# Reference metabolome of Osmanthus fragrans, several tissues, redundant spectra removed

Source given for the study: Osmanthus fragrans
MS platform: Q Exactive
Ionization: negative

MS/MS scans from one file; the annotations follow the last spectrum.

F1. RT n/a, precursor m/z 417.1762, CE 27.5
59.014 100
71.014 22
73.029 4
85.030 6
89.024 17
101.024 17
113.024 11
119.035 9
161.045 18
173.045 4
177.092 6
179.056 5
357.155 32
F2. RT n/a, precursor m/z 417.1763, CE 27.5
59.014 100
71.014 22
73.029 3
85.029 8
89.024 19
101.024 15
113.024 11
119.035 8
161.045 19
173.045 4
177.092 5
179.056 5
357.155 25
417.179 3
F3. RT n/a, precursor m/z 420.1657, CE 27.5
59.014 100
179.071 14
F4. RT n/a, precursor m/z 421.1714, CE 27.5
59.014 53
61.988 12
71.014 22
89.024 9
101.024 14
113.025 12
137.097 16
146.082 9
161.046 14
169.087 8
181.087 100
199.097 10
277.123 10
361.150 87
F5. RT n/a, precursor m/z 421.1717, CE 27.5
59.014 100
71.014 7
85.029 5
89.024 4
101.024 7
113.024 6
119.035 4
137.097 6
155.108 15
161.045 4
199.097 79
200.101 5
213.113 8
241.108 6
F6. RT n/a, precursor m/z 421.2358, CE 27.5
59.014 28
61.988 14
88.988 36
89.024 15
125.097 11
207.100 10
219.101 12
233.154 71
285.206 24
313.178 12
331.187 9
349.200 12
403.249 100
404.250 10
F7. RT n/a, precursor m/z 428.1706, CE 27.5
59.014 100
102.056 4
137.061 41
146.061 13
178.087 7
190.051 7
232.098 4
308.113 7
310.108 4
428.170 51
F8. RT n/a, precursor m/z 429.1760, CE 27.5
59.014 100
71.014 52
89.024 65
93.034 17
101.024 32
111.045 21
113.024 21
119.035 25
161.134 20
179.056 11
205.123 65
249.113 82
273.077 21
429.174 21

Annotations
F1 (417.1762): Ion formula C19H29O10-; adduct and structure open. Estimated probability 1.00.
Fragment ions: 179.056: C6H11O6-; 177.092: C11H13O2-; 161.045: C6H9O5-; 119.035: C4H7O4-; 113.024: C5H5O3-; 101.024: C4H5O3-; 89.024: C3H5O3-; 85.030: C4H5O2-; 71.014: C3H3O2-; 59.014: C2H3O2-
F2 (417.1763): Ion formula C19H29O10-; adduct and structure open. Estimated probability 1.00.
Fragment ions: 417.179: precursor; 179.056: C6H11O6-; 177.092: C11H13O2-; 161.045: C6H9O5-; 119.035: C4H7O4-; 113.024: C5H5O3-; 101.024: C4H5O3-; 89.024: C3H5O3-; 85.029: C4H5O2-; 71.014: C3H3O2-; 59.014: C2H3O2-
F3 (420.1657): Unassigned.
F4 (421.1714): Ion formula C18H29O11-; adduct and structure open.
Fragment ions: 181.087: C10H13O3-; 169.087: C9H13O3-; 161.046: C6H9O5-; 137.097: C9H13O-; 113.025: C5H5O3-; 101.024: C4H5O3-; 89.024: C3H5O3-; 71.014: C3H3O2-; 59.014: C2H3O2-
F5 (421.1717): Ion formula C18H29O11-; adduct and structure open. Estimated probability 1.00.
Fragment ions: 213.113: C11H17O4-; 199.097: C10H15O4-; 155.108: C9H15O2-; 137.097: C9H13O-; 113.024: C5H5O3-; 101.024: C4H5O3-; 89.024: C3H5O3-; 85.029: C4H5O2-; 71.014: C3H3O2-; 59.014: C2H3O2-
F6 (421.2358): Not annotated.
F7 (428.1706): Unassigned.
F8 (429.1760): Likely formula C20H30O10 ([M-H]-, ion C20H29O10-).
Fragment ions: 429.174: precursor; 205.123: C13H17O2-; 179.056: C6H11O6-; 161.134: C12H17-; 119.035: C4H7O4-; 113.024: C5H5O3-; 111.045: C6H7O2-; 101.024: C4H5O3-; 93.034: C6H5O-; 89.024: C3H5O3-; 71.014: C3H3O2-; 59.014: C2H3O2-
Chance of each structure for C20H30O10 [M-H]-: CC(C=CC(=O)O)=CC=CCC(OC1OC(CO)C(O)C(O)C1O)C(C)CC(=O)O (0.40); something else (0.60)
